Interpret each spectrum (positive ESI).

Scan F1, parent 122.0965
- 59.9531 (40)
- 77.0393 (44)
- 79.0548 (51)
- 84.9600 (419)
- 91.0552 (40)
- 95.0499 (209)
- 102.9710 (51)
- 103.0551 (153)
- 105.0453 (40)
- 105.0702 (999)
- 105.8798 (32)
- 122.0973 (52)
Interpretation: The ion is C8H12N+. Eluted at 284 s.
Assigned peaks: m/z 122.0973 C8H12N+ (precursor); m/z 105.0702 C8H9+ (NH3 lost); m/z 91.0552 C7H7+ (CH5N lost); m/z 79.0548 C6H7+ (C2H5N lost); m/z 77.0393 C6H5+ (C2H7N lost)

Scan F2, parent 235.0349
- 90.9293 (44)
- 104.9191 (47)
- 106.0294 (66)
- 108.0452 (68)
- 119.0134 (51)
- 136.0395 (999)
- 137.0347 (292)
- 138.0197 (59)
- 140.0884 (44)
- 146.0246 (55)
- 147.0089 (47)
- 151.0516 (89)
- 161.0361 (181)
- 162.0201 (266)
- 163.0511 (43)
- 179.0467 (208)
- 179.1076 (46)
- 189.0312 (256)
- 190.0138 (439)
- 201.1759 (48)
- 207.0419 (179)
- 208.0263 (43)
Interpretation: Ion C10H7N2O5+, likely [M+H]+ of C10H6N2O5; structure open. Eluted at 320 s.
Assigned peaks: m/z 208.0263 C9H6NO5+ (HCN lost); m/z 207.0419 C9H7N2O4+ (CO lost); m/z 189.0312 C9H5N2O3+ (CH2O2 lost); m/z 179.0467 C8H7N2O3+ (C2O2 lost); m/z 163.0511 C8H7N2O2+ (C2O3 lost); m/z 161.0361 C8H5N2O2+ (C2H2O3 lost); m/z 151.0516 C7H7N2O2+ (C3O3 lost); m/z 138.0197 C6H4NO3+ (C4H3NO2 lost); m/z 137.0347 C6H5N2O2+ (C4H2O3 lost); m/z 136.0395 C7H6NO2+ (C3HNO3 lost); m/z 106.0294 C6H4NO+

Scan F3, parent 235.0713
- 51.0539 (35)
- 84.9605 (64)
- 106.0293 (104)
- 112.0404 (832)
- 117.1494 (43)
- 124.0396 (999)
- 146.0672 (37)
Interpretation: The ion is C11H11N2O4+. Eluted at 353 s.
Assigned peaks: m/z 124.0396 C6H6NO2+; m/z 112.0404 C5H6NO2+; m/z 106.0293 C6H4NO+

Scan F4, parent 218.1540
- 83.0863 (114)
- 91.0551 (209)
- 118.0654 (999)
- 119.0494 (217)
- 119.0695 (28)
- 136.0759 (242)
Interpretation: Ion C14H20NO+, likely [M+H]+ of C14H19NO; structure open. Eluted at 434 s.
Assigned peaks: m/z 136.0759 C8H10NO+ (C6H10 lost); m/z 119.0494 C8H7O+ (C6H13N lost); m/z 118.0654 C8H8N+; m/z 91.0551 C7H7+; m/z 83.0863 C6H11+
Chance of each structure for C14H19NO [M+H]+: 2-(cyclohexylamino)-1-phenylethanone, O=C(CNC1CCCCC1)c1ccccc1 35%; something else 65%

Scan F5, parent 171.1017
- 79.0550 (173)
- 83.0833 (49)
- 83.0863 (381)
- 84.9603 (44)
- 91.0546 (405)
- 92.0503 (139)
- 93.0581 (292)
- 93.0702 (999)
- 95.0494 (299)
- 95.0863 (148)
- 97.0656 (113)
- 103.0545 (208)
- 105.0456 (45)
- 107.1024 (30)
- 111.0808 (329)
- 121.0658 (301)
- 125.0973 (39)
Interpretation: The ion is C9H15O3+. Eluted at 470 s.
Assigned peaks: m/z 121.0658 C8H9O+ (CH6O2 lost); m/z 111.0808 C7H11O+ (C2H4O2 lost); m/z 103.0545 C8H7+ (CH8O3 lost); m/z 97.0656 C6H9O+ (C3H6O2 lost); m/z 95.0863 C7H11+ (C2H4O3 lost); m/z 95.0494 C6H7O+ (C3H8O2 lost); m/z 93.0702 C7H9+ (C2H6O3 lost); m/z 91.0546 C7H7+ (C2H8O3 lost); m/z 83.0863 C6H11+ (C3H4O3 lost); m/z 79.0550 C6H7+ (C3H8O3 lost)

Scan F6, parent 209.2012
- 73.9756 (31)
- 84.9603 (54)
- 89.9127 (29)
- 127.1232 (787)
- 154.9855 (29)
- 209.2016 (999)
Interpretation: Ion C13H25N2+, likely [M+H]+ of C13H24N2; structure open. Eluted at 478 s.
Assigned peaks: m/z 209.2016 C13H25N2+ (precursor); m/z 127.1232 C7H15N2+ (C6H10 lost)

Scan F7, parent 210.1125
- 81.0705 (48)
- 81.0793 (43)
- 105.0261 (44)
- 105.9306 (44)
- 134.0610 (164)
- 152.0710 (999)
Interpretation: Ion C11H16NO3+, likely [M+H]+ of C11H15NO3; structure open. Eluted at 493 s.
Assigned peaks: m/z 152.0710 C8H10NO2+ (C3H6O lost); m/z 134.0610 C8H8NO+ (C3H8O2 lost); m/z 81.0705 C6H9+
Chance of each structure for C11H15NO3 [M+H]+: Cc1ncc(CO)c2c1OC(C)(C)OC2 20%; something else 80%

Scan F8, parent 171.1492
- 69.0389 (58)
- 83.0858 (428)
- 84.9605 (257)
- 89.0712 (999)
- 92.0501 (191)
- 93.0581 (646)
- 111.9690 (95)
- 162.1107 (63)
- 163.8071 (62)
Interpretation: Ion C9H19N2O+, likely [M+H]+ of C9H18N2O; structure open. Eluted at 505 s.
Assigned peaks: m/z 93.0581 C6H7N+•; m/z 92.0501 C6H6N+ (C3H13NO lost); m/z 89.0712 C3H9N2O+ (C6H10 lost); m/z 83.0858 C6H11+ (C3H8N2O lost)

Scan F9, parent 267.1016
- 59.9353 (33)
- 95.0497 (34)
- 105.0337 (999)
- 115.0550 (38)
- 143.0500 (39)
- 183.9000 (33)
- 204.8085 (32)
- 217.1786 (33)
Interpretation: The ion is C17H15O3+. Eluted at 532 s.
Assigned peaks: m/z 105.0337 C7H5O+

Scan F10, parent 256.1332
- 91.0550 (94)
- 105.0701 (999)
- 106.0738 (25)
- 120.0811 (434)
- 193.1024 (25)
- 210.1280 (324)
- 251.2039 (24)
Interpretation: Ion C16H18NO2+, likely [M+H]+ of C16H17NO2; structure open. Eluted at 538 s.
Assigned peaks: m/z 120.0811 C8H10N+; m/z 105.0701 C8H9+; m/z 91.0550 C7H7+

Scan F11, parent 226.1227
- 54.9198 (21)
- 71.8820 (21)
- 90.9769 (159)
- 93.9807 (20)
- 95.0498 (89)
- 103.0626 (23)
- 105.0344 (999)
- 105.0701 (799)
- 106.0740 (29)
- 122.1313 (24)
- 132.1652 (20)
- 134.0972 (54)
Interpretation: The ion is C15H16NO+. Eluted at 550 s.
Assigned peaks: m/z 134.0972 C9H12N+ (C6H4O lost); m/z 105.0701 C8H9+; m/z 105.0344 C7H5O+; m/z 95.0498 C6H7O+

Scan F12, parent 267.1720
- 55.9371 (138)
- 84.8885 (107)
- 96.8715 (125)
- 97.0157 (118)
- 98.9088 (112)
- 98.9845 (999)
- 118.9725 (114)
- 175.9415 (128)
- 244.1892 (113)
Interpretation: Ion C12H28O4P+, likely [M+H]+ of C12H27O4P; structure open. Class: Organic phosphoric acids and derivatives. Eluted at 617 s.
Assigned peaks: m/z 98.9845 H4O4P+
Chance of each structure for C12H27O4P [M+H]+: Tributyl phosphate, CCCCOP(=O)(OCCCC)OCCCC 34%; Triisobutyl phosphate, CC(C)COP(=O)(OCC(C)C)OCC(C)C 5%; something else 61%

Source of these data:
Instrument: Thermo Fusion
Sample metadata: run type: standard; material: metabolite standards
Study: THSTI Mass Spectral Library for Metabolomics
